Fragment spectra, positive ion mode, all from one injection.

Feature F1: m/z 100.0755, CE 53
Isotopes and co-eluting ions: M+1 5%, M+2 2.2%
61.0403(24)
61.0288(22)
60.0561(20)
60.0448(100) "C2H6NO+ loss of C3H4"
59.0325(26)
58.0292(53) "C2H4NO+ loss of C3H6"
What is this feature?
The ion is C5H10NO+. May be an in-source fragment. RT = 1149 s

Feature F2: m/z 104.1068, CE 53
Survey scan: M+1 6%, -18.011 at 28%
104.1073(100) "C5H14NO+ (precursor)"
95.0585(2)
60.0812(49) "C3H10N+ loss of C2H4O"
58.0656(43) "C3H8N+ loss of C2H6O"
Identity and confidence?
The ion is C5H14NO+. Likely class: Organonitrogen compounds. RT = 1152 s

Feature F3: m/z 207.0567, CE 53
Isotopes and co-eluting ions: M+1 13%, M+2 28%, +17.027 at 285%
207.0583(31) "C12H12ClO+ (precursor)"
154.0779(14) "C12H10+•"
125.0155(100) "C7H6Cl+ loss of C5H6O"
120.0812(15)
95.0498(13) "C6H7O+ loss of C6H5Cl"
89.0391(13) "C7H5+ loss of C5H7ClO"
Which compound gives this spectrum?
Precursor ion composition C12H12ClO+; no structure assigned. RT = 1152 s

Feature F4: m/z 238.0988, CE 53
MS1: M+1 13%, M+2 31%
238.0999(20) "C13H17ClNO+ (precursor)"
220.0894(8)
207.0578(6)
179.0626(7)
163.0314(5) "C10H8Cl+ loss of C3H9NO"
153.0701(5)
129.0703(7) "C10H9+ loss of C3H8ClNO"
128.0625(12) "C10H8+•"
125.0157(100) "C7H6Cl+ chlorobenzyl"
116.0624(9)
115.0544(9) "C9H7+ loss of C4H10ClNO"
98.9999(5) "C5H4Cl+ loss of C8H13NO"
89.0389(10) "C7H5+ loss of C6H12ClNO"
72.9374(6)
What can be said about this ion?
[M+H]+ of Ketamine (C13H16ClNO); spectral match. CNC1(c2ccccc2Cl)CCCCC1=O. RT = 1155 s

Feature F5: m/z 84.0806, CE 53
84.0811(100) "C5H10N+ (precursor)"
74.0924(7)
56.0499(40) "C3H6N+ loss of C2H4"
Best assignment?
The ion is C5H10N+. RT = 1155 s.
Structure candidates, most likely first: 0.12 Pentanenitrile, CCCCC#N as [M+H]+; 0.05 N-Butylformamide, CCCCNC=O as [M+H-H2O]+; 0.03 Diethylformamide, CCN(C=O)CC as [M+H-H2O]+; 0.80 none of these

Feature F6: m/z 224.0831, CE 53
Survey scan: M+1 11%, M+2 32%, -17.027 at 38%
224.0845(7) "C12H15ClNO+ (precursor)"
207.0582(19) "C12H12ClO+ loss of NH3"
183.1344(4)
179.0631(10) "C11H12Cl+ loss of CH3NO"
162.9800(4)
159.9693(8)
155.0615(4)
153.0700(8)
131.9748(15)
128.0627(9)
125.0158(100) "C7H6Cl+ loss of C5H9NO"
116.0622(10) "C9H8+•"
115.0547(6) "C9H7+ loss of C3H8ClNO"
113.9643(19)
90.9479(8)
89.0391(10) "C7H5+ loss of C5H10ClNO"
72.9374(30)
56.9427(32)
Identity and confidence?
The ion is C12H15ClNO+. RT = 1155 s

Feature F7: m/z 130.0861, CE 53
100.0411(20)
84.0811(81) "C5H10N+ loss of CH2O2"
74.0968(32) "C4H12N+ loss of C2O2"
70.0654(41) "C4H8N+ loss of C2H4O2"
57.0704(100) "C4H9+ loss of C2H3NO2"
51.9096(15)
Which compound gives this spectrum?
Likely formula C6H11NO2 ([M+H]+, ion C6H12NO2+). RT = 1159 s.
Structure candidates for C6H11NO2 [M+H]+, most likely first: 0.04 2-iminohexanoic acid, CCCCC(=N)C(=O)O; 0.04 2-imino-3-methylpentanoic acid, CCC(C)C(=N)C(=O)O; 0.03 Pipecolic acid, O=C(O)C1CCCCN1; 0.89 none of these

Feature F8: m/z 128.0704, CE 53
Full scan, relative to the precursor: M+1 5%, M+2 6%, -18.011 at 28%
128.0712(45) "C6H10NO2+ (precursor)"
102.0109(10)
97.8547(10)
82.0654(100) "C5H8N+ loss of CH2O2"
55.0547(98) "C4H7+ loss of C2H3NO2"
54.0341(12) "C3H4N+ loss of C3H6O2"
52.9701(10)
What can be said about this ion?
The ion is C6H10NO2+. RT = 1159 s

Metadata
Organism or sample type: Rattus norvegicus
Instrument: Thermo Q Exactive Orbitrap
Preparation in this study: Serum (100 µL) extracted with cold methanol/acetone/acetonitrile (1:1:1), dried, reconstituted in methanol/acetonitrile; ZIC-HILIC LC-HRMS on Q Exactive Orbitrap, data-dependent MS2, Compound Discoverer.
Time: 3 weeks treatment
Treatment: vehicle (saline)
Health: control (group housed)
Material: serum
Sample: group: Control
Data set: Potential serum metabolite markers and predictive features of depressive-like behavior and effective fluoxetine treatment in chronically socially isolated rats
